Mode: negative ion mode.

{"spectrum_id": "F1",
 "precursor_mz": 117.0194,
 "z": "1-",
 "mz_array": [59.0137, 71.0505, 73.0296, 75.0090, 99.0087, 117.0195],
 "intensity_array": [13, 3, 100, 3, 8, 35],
 "ion": ["C2H3O2-", "", "C3H5O2-", "", "C4H3O3-", "C4H5O4- (precursor)"]}
ID: Composition C4H5O4-; not identified further. RT 563 s. CE 40.

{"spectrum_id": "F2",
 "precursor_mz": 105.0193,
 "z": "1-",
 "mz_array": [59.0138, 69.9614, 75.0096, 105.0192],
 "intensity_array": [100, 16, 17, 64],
 "ion": ["C2H3O2-", "", "C2H3O3-", "C3H5O4- (precursor)"]}
ID: Composition C3H5O4-; not identified further. RT 564 s. CE 40.

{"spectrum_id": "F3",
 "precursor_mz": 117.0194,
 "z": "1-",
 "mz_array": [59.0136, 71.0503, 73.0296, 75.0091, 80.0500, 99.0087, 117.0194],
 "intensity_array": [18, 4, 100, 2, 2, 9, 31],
 "ion": ["C2H3O2-", "", "C3H5O2-", "", "", "C4H3O3-", "C4H5O4- (precursor)"]}
ID: Composition C4H5O4-; not identified further. RT 552 s. CE 40.

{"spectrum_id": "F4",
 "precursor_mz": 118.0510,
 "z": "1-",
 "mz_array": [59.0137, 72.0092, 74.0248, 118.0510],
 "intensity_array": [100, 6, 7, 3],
 "ion": ["C2H3O2-", "C2H2NO2-", "C2H4NO2-", "C4H8NO3- (precursor)"]}
ID: Ion C4H8NO3-, likely [M-H]- of C4H9NO3; structure open. Likely class: Carboxylic acids and derivatives. RT 566 s. CE 40.
Structure candidates for C4H9NO3 [M-H]-, most likely first: 0.44 threonine, CC(O)C(N)C(=O)O; 0.09 N-hydroxy-N-(2-hydroxyethyl)acetamide, CC(=O)N(O)CCO; 0.08 .gamma.-Amino-.beta.-hydroxybutyric acid, NCC(O)CC(=O)O; 0.08 N-ethoxy-N-hydroxyacetamide, CCON(O)C(C)=O; 0.05 N-hydroxy-N-(1-hydroxyethyl)acetamide, CC(=O)N(O)C(C)O; 0.26 other

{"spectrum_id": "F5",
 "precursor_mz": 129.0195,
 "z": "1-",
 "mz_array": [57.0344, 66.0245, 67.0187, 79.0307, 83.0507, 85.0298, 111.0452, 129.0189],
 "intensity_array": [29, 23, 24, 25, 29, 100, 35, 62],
 "ion": ["C3H5O-", "", "C4H3O-", "", "", "C4H5O2-", "", "C5H5O4- (precursor)"]}
ID: Ion C5H5O4-, likely [M-H]- of C5H6O4; structure open. RT 556 s. CE 40.
Structure candidates for C5H6O4 [M-H]-, most likely first: 0.07 CC(O)=CC(=O)C(=O)O; 0.06 Citraconic acid, CC(=CC(=O)O)C(=O)O; 0.03 2-(4-oxooxetan-2-yl)acetic acid, O=C(O)CC1CC(=O)O1; 0.84 other

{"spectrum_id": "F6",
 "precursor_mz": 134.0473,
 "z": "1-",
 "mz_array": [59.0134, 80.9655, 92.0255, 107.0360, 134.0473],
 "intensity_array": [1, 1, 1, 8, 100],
 "ion": ["", "", "C4H2N3-", "C4H3N4-", "C5H4N5- (precursor)"]}
ID: Composition C5H4N5-; not identified further. RT 574 s. CE 40.

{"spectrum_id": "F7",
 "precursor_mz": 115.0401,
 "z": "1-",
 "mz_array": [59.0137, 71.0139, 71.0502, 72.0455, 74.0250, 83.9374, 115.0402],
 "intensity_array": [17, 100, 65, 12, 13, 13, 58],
 "ion": ["C2H3O2-", "C3H3O2-", "C4H7O-", "", "", "", "C5H7O3- (precursor)"]}
ID: Ion C5H7O3-, likely [M-H]- of C5H8O3; structure open. RT 554 s. CE 40.
Structure candidates for C5H8O3 [M-H]-, most likely first: 0.17 5-oxopentanoate, O=CCCCC(=O)O; 0.83 other

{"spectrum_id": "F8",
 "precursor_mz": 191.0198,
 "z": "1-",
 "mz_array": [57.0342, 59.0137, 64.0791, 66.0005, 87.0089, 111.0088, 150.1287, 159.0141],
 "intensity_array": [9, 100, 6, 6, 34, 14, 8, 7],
 "ion": ["C3H5O-", "C2H3O2-", "", "", "C3H3O3-", "C5H3O3-", "", ""]}
ID: Composition C6H7O7-; not identified further. RT 558 s. CE 40.

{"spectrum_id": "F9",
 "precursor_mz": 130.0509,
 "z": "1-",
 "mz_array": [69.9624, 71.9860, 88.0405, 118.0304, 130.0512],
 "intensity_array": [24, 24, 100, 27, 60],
 "ion": ["", "", "C3H6NO2-", "", "C5H8NO3- (precursor)"]}
ID: Ion C5H8NO3-, likely [M-H]- of C5H9NO3; structure open. Likely class: Carboxylic acids and derivatives. RT 556 s. CE 40.
Structure candidates for C5H9NO3 [M-H]-, most likely first: 0.41 N-acetylalanine, CC(=O)NC(C)C(=O)O; 0.20 2-(1-hydroxyethenylamino)propanoic acid, C=C(O)NC(C)C(=O)O; 0.16 N-Acetyl-beta-alanine, CC(=O)NCCC(=O)O; 0.23 other

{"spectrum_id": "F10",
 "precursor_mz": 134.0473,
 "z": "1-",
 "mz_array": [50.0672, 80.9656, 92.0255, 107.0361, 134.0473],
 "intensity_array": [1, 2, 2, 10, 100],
 "ion": ["", "", "C4H2N3-", "C4H3N4-", "C5H4N5- (precursor)"]}
ID: Composition C5H4N5-; not identified further. RT 562 s. CE 40.

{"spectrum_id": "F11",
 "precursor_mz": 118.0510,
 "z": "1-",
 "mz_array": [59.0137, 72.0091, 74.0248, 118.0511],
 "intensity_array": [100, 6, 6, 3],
 "ion": ["C2H3O2-", "C2H2NO2-", "C2H4NO2-", "C4H8NO3- (precursor)"]}
ID: Ion C4H8NO3-, likely [M-H]- of C4H9NO3; structure open. Likely class: Carboxylic acids and derivatives. RT 554 s. CE 40.
Structure candidates for C4H9NO3 [M-H]-, most likely first: 0.44 threonine, CC(O)C(N)C(=O)O; 0.09 N-hydroxy-N-(2-hydroxyethyl)acetamide, CC(=O)N(O)CCO; 0.08 .gamma.-Amino-.beta.-hydroxybutyric acid, NCC(O)CC(=O)O; 0.08 N-ethoxy-N-hydroxyacetamide, CCON(O)C(C)=O; 0.05 N-hydroxy-N-(1-hydroxyethyl)acetamide, CC(=O)N(O)C(C)O; 0.26 other

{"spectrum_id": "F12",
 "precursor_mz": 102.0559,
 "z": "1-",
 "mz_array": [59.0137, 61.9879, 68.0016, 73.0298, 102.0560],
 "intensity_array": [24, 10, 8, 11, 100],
 "ion": ["C2H3O2-", "", "", "C3H5O2-", "C4H8NO2- (precursor)"]}
ID: Composition C4H8NO2-; not identified further. RT 556 s. CE 40.

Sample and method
Species: Homo sapiens
Mass spectrometer: Thermo Q Exactive Plus Orbitrap
Clinical group: glioblastoma
Material: tumor-infiltrating myeloid cells
Sample: chromatography: HILIC; Water''s Xbridge amide (100 x 3mm, 3.5 um); treatment: Tumor
Dataset: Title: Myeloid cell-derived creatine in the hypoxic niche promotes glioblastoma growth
